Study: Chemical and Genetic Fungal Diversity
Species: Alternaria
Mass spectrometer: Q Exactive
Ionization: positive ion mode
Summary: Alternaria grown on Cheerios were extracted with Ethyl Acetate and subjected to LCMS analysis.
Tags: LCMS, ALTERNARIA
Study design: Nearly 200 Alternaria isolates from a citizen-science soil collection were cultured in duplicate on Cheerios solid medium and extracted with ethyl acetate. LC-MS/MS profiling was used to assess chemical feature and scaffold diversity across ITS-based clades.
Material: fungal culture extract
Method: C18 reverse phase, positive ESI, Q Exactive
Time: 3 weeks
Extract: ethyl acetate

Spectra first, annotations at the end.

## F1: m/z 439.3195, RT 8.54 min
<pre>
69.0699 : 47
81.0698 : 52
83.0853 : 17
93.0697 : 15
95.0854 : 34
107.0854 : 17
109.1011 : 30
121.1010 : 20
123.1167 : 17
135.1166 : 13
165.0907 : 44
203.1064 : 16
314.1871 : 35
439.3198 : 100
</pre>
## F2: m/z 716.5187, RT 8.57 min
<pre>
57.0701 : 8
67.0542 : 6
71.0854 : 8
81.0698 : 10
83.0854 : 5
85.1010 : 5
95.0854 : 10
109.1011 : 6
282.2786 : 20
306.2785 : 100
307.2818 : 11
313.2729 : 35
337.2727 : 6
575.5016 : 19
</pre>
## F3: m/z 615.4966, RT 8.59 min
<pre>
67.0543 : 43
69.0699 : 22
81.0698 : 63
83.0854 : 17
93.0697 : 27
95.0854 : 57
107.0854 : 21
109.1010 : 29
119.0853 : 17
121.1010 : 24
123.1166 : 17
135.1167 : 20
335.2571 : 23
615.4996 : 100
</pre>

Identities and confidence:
F1 (439.3195): Composition C29H43O3+; not identified further.
Peak formulas, by exact mass: 69.0699 C5H9+; 81.0698 C6H9+; 83.0853 C6H11+; 93.0697 C7H9+; 95.0854 C7H11+; 107.0854 C8H11+; 109.1011 C8H13+; 123.1167 C9H15+; 135.1166 C10H15+; 165.0907 C10H13O2+; 203.1064 C13H15O2+; 314.1871 C20H26O3+•; 439.3198 C29H43O3+ precursor
F2 (716.5187): Lipid PE 34:2 (C39H74NO8P, [M+H]+); chains and positions are not fixed.
Peak formulas, by exact mass: 57.0701 C4H9+; 67.0542 C5H7+; 71.0854 C5H11+; 81.0698 C6H9+; 83.0854 C6H11+; 85.1010 C6H13+; 95.0854 C7H11+; 109.1011 C8H13+; 282.2786 C18H36NO+; 306.2785 C20H36NO+; 313.2729 C19H37O3+; 337.2727 C21H37O3+; 575.5016 C37H67O4+
F3 (615.4966): Composition C39H67O5+; not identified further.
Peak formulas, by exact mass: 67.0543 C5H7+; 69.0699 C5H9+; 81.0698 C6H9+; 83.0854 C6H11+; 93.0697 C7H9+; 95.0854 C7H11+; 107.0854 C8H11+; 109.1010 C8H13+; 119.0853 C9H11+; 123.1166 C9H15+; 135.1167 C10H15+; 335.2571 C21H35O3+; 615.4996 C39H67O5+ precursor
